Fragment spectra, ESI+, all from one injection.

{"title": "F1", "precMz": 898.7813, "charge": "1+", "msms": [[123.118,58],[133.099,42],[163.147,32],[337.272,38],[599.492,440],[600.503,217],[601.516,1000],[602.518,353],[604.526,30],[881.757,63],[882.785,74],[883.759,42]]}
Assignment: Composition C57H104NO6+; not identified further. Retention 8.2 min. CE 20.
Peak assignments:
123.118 C9H15+
600.503 C38H66NO4+
601.516 C39H69O4+
881.757 C57H101O6+ loss of NH3

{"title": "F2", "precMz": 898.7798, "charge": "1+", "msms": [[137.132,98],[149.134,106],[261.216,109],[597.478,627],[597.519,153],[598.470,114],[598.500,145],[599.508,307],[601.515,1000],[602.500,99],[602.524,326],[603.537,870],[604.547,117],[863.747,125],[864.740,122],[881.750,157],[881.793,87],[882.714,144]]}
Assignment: Composition C57H104NO6+; not identified further. Retention 8.3 min. CE 20.
Peak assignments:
137.132 C10H17+
597.519 C40H69O3+
598.500 C35H68NO6+
599.508 C39H67O4+
601.515 C39H69O4+
603.537 C39H71O4+
604.547 C35H74NO6+
863.747 C57H99O5+ loss of H2O + NH3
864.740 C56H98NO5+ loss of CH6O

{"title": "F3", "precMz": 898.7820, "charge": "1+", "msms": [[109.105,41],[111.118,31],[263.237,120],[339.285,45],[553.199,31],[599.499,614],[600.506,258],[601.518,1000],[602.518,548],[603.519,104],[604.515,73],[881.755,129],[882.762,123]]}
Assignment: Composition C57H104NO6+; not identified further. Retention 8.3 min. CE 20.
Peak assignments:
263.237 C18H31O+
599.499 C39H67O4+
601.518 C39H69O4+
602.518 C38H68NO4+
881.755 C57H101O6+ loss of NH3
882.762 C56H100NO6+ loss of CH4

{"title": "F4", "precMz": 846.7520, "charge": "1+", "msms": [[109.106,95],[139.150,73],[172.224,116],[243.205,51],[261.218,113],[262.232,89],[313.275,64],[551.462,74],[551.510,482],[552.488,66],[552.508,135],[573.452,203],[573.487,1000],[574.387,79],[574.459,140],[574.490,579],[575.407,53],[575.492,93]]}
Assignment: [M+NH4]+ of TG 50:3, C53H96O6 (rule-based lipid annotation). Retention 8.2 min. CE 20.
Peak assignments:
313.275 C19H37O3+
573.487 C37H65O4+

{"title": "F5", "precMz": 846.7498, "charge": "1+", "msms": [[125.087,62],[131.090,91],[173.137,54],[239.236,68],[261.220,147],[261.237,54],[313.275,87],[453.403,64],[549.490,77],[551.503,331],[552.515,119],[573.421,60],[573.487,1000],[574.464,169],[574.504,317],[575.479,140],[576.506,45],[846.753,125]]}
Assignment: Composition C53H100NO6+; not identified further. Retention 8.2 min. CE 20.
Peak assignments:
239.236 C16H31O+
261.220 C18H29O+
313.275 C19H37O3+
549.490 C35H65O4+
551.503 C35H67O4+
573.487 C37H65O4+
574.504 C33H68NO6+
846.753 C53H100NO6+ precursor

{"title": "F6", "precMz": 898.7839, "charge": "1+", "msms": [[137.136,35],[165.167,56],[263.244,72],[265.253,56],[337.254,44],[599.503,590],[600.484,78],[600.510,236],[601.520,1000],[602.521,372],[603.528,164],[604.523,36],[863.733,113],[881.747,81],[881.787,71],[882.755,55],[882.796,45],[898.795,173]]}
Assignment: Lipid: TG 54:5 (C57H100O6, [M+NH4]+). Retention 8.3 min. CE 20.
Peak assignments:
265.253 C18H33O+
337.254 C24H33O+
599.503 C39H67O4+
601.520 C39H69O4+
882.755 C56H100NO6+ loss of CH4
898.795 C57H104NO6+ precursor

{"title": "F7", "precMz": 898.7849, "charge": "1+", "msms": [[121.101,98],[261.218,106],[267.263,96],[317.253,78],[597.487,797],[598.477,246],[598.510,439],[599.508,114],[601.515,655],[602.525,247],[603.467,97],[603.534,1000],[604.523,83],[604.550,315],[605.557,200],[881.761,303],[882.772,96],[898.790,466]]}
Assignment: Composition C57H104NO6+; not identified further. Likely class: Glycerolipids. Retention 8.4 min. CE 20.
Peak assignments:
121.101 C9H13+
597.487 C39H65O4+
599.508 C39H67O4+
601.515 C39H69O4+
603.467 C37H63O6+
603.534 C39H71O4+
604.550 C35H74NO6+
881.761 C57H101O6+ loss of NH3
898.790 C57H104NO6+ precursor

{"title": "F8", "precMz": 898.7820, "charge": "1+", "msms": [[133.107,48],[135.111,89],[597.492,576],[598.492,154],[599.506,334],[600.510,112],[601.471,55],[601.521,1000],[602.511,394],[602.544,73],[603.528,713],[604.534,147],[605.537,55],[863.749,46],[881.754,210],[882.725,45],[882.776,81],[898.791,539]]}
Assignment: Composition C57H104NO6+; not identified further. Retention 8.3 min. CE 20.
Peak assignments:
597.492 C39H65O4+
599.506 C39H67O4+
601.521 C39H69O4+
602.511 C38H68NO4+
863.749 C57H99O5+ loss of H2O + NH3
881.754 C57H101O6+ loss of NH3
898.791 C57H104NO6+ precursor

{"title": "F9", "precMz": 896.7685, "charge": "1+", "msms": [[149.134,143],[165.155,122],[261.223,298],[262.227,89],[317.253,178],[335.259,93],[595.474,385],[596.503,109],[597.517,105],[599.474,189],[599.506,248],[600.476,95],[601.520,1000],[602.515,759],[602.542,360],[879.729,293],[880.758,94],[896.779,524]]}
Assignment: Composition C57H102NO6+; not identified further. Likely class: Glycerolipids. Retention 8.1 min. CE 20.
Peak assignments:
149.134 C11H17+
261.223 C18H29O+
335.259 C21H35O3+
595.474 C39H63O4+
596.503 C39H66NO3+
599.506 C39H67O4+
601.520 C39H69O4+
602.515 C38H68NO4+
896.779 C57H102NO6+ precursor

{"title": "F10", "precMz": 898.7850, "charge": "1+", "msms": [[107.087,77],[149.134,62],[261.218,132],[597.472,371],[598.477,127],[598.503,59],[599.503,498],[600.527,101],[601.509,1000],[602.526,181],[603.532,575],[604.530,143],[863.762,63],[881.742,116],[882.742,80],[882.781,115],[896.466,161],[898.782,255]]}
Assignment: Composition C57H104NO6+; not identified further. Likely class: Glycerolipids. Retention 8.3 min. CE 20.
Peak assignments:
107.087 C8H11+
598.503 C35H68NO6+
599.503 C39H67O4+
603.532 C39H71O4+
604.530 C38H70NO4+
898.782 C57H104NO6+ precursor

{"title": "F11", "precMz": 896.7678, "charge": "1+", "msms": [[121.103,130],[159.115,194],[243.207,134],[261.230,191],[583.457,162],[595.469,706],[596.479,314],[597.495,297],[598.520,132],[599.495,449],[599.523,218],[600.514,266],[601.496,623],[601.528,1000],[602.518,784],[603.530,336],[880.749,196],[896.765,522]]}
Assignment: Composition C57H102NO6+; not identified further. Retention 8.1 min. CE 20.
Peak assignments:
595.469 C39H63O4+
598.520 C39H68NO3+
599.523 C36H71O6+
602.518 C38H68NO4+
603.530 C39H71O4+
896.765 C57H102NO6+ precursor

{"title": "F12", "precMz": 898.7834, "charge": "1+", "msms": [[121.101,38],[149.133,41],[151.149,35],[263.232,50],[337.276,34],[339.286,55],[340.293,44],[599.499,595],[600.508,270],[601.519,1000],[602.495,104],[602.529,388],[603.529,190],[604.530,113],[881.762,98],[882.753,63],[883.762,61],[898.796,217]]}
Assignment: triacylglycerol; TG 54:5; C57H100O6; [M+NH4]+. Retention 8.3 min. CE 20.
Peak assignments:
149.133 C11H17+
599.499 C39H67O4+
601.519 C39H69O4+
604.530 C38H70NO4+
881.762 C57H101O6+ loss of NH3
882.753 C56H100NO6+ loss of CH4
898.796 C57H104NO6+ precursor

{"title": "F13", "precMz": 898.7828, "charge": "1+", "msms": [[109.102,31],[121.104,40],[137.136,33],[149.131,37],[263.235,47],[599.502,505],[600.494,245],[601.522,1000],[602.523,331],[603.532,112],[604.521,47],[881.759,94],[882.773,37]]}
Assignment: Composition C57H104NO6+; not identified further. Retention 8.3 min. CE 20.
Peak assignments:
263.235 C18H31O+
599.502 C39H67O4+
600.494 C38H66NO4+
601.522 C39H69O4+
603.532 C39H71O4+
881.759 C57H101O6+ loss of NH3

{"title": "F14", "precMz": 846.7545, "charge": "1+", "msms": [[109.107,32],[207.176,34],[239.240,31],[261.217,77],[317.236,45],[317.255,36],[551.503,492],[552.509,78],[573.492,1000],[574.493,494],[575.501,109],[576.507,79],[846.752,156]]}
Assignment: triacylglycerol; TG 50:3; C53H96O6; [M+NH4]+. Sum composition; the individual chains are not resolved. Retention 8.2 min. CE 20.
Peak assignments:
551.503 C35H67O4+
573.492 C37H65O4+
575.501 C37H67O4+
846.752 C53H100NO6+ precursor

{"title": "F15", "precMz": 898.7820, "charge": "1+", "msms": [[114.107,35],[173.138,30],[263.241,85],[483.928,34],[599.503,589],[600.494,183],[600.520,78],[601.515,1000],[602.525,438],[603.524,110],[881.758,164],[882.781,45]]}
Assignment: triacylglycerol; TG 54:5; C57H100O6; [M+NH4]+. Only the total of carbons and double bonds is known. Retention 8.3 min. CE 20.
Peak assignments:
599.503 C39H67O4+
600.494 C38H66NO4+
600.520 C35H70NO6+
601.515 C39H69O4+
881.758 C57H101O6+ loss of NH3

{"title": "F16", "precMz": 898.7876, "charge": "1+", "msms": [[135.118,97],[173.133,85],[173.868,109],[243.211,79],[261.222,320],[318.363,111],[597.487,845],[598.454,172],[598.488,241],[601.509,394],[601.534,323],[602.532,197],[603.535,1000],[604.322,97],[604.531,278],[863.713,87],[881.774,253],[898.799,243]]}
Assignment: Composition C57H104NO6+; not identified further. Likely class: Glycerolipids. Retention 8.4 min. CE 20.
Peak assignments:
135.118 C10H15+
173.133 C13H17+
243.211 C18H27+
261.222 C18H29O+
597.487 C39H65O4+
602.532 C35H72NO6+
603.535 C39H71O4+
604.531 C38H70NO4+

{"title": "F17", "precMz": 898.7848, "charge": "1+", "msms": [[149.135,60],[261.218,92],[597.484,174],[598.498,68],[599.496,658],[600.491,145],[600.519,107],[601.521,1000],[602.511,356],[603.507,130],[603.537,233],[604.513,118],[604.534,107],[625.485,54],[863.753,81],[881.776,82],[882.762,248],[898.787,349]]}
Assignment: Composition C57H104NO6+; not identified further. Retention 8.3 min. CE 20.
Peak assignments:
597.484 C39H65O4+
600.519 C35H70NO6+
601.521 C39H69O4+
602.511 C38H68NO4+
603.537 C39H71O4+
604.534 C38H70NO4+
863.753 C57H99O5+ loss of H2O + NH3
882.762 C56H100NO6+ loss of CH4
898.787 C57H104NO6+ precursor

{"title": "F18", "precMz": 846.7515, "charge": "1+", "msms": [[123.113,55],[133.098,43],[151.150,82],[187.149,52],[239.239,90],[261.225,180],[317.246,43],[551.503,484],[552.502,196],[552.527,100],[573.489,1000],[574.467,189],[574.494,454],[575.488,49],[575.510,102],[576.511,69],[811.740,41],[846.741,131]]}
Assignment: Level 3: TG 50:3 | C53H96O6 | [M+NH4]+. Only the total of carbons and double bonds is known. Retention 8.2 min. CE 20.
Peak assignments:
187.149 C14H19+
317.246 C21H33O2+
551.503 C35H67O4+
552.502 C34H66NO4+
573.489 C37H65O4+

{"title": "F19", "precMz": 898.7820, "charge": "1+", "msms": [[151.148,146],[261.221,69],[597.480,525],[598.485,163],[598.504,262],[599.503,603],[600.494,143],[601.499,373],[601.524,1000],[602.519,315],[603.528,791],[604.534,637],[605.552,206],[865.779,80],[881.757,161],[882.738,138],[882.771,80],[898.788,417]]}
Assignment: Composition C57H104NO6+; not identified further. Retention 8.3 min. CE 20.
Peak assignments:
151.148 C11H19+
261.221 C18H29O+
598.504 C35H68NO6+
599.503 C39H67O4+
600.494 C38H66NO4+
601.524 C39H69O4+
602.519 C38H68NO4+
604.534 C38H70NO4+
605.552 C39H73O4+
881.757 C57H101O6+ loss of NH3
898.788 C57H104NO6+ precursor

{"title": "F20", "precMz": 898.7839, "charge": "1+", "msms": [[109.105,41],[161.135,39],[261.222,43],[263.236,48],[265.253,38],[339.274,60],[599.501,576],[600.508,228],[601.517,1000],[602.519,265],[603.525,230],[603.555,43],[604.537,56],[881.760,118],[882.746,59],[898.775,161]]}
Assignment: Composition C57H104NO6+; not identified further. Retention 8.3 min. CE 20.
Peak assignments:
261.222 C18H29O+
263.236 C18H31O+
599.501 C39H67O4+
601.517 C39H69O4+
603.555 C36H75O6+
881.760 C57H101O6+ loss of NH3
898.775 C57H104NO6+ precursor

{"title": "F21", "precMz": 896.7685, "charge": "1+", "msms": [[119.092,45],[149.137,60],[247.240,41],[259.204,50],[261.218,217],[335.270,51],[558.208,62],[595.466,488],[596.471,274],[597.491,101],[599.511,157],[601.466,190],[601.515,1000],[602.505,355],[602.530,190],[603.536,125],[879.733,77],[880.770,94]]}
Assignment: Composition C57H102NO6+; not identified further. Likely class: Glycerolipids. Retention 8.1 min. CE 20.
Peak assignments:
247.240 C18H31+
259.204 C18H27O+
596.471 C38H62NO4+
597.491 C39H65O4+
601.515 C39H69O4+
602.530 C35H72NO6+
603.536 C39H71O4+

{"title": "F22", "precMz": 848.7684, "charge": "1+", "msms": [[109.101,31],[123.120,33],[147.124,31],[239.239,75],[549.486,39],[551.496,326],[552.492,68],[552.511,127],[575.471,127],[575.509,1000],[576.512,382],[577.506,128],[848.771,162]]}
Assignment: Composition C53H102NO6+; not identified further. Likely class: Glycerolipids. Retention 8.4 min. CE 20.

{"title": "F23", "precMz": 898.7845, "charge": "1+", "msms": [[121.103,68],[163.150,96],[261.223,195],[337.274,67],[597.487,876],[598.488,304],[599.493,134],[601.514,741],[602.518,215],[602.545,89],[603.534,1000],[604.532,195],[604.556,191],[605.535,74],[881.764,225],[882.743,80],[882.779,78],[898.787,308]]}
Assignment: Composition C57H104NO6+; not identified further. Retention 8.4 min. CE 20.
Peak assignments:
261.223 C18H29O+
337.274 C21H37O3+
597.487 C39H65O4+
601.514 C39H69O4+
603.534 C39H71O4+
604.532 C38H70NO4+
881.764 C57H101O6+ loss of NH3
898.787 C57H104NO6+ precursor

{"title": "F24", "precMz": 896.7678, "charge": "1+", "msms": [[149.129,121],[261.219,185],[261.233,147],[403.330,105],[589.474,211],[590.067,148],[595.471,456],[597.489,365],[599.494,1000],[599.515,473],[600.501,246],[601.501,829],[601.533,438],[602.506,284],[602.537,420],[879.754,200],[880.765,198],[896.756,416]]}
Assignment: Composition C57H102NO6+; not identified further. Retention 8.1 min. CE 20.
Peak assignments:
261.219 C18H29O+
595.471 C39H63O4+
597.489 C39H65O4+
600.501 C38H66NO4+
602.537 C35H72NO6+

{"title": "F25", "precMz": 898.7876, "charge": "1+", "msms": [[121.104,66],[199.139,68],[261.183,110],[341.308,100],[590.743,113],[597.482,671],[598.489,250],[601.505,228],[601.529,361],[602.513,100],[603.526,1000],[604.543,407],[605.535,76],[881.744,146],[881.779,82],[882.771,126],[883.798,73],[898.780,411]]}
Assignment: Composition C57H104NO6+; not identified further. Retention 8.4 min. CE 20.
Peak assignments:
602.513 C38H68NO4+
898.780 C57H104NO6+ precursor

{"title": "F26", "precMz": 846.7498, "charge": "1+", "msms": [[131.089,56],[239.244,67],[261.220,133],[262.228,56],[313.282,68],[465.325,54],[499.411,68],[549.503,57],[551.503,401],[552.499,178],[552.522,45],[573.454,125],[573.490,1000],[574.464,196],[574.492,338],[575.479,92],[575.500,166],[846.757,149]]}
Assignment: Level 3: TG 50:3 | C53H96O6 | [M+NH4]+. Retention 8.2 min. CE 20.
Peak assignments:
261.220 C18H29O+
551.503 C35H67O4+
552.499 C34H66NO4+
573.490 C37H65O4+
575.500 C37H67O4+
846.757 C53H100NO6+ precursor

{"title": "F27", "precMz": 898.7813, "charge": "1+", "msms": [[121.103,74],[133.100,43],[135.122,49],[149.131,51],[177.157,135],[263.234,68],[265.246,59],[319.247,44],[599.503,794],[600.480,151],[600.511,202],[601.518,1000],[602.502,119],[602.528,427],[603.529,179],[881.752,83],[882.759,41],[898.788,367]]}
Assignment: [M+NH4]+ of TG 54:5, C57H100O6 (rule-based lipid annotation). Retention 8.2 min. CE 20.
Peak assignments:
319.247 C17H35O5+
599.503 C39H67O4+
601.518 C39H69O4+
881.752 C57H101O6+ loss of NH3
882.759 C56H100NO6+ loss of CH4
898.788 C57H104NO6+ precursor

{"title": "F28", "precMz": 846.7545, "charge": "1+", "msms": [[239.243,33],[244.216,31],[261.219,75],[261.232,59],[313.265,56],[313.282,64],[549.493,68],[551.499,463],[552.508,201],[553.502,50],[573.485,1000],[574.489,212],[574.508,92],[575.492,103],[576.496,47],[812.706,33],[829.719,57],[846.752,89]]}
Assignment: [M+NH4]+ of TG 50:3, C53H96O6 (rule-based lipid annotation). Retention 8.2 min. CE 20.
Peak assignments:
551.499 C35H67O4+
573.485 C37H65O4+
574.508 C33H68NO6+
846.752 C53H100NO6+ precursor

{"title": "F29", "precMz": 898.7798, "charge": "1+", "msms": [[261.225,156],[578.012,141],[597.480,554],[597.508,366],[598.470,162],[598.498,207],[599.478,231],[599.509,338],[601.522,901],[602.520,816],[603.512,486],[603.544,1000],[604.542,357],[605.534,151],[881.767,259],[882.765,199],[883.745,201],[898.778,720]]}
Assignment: Composition C57H104NO6+; not identified further. Retention 8.3 min. CE 20.
Peak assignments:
597.508 C36H69O6+
601.522 C39H69O4+
602.520 C38H68NO4+
881.767 C57H101O6+ loss of NH3
898.778 C57H104NO6+ precursor

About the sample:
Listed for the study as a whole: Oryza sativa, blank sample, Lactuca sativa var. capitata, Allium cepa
MS platform: Waters Xevo G2 Q-Tof
This injection: growth med: soil (promix and vermiculite); organism: Lactuca sativa var. crispa; tissue: leaf, stem
Study: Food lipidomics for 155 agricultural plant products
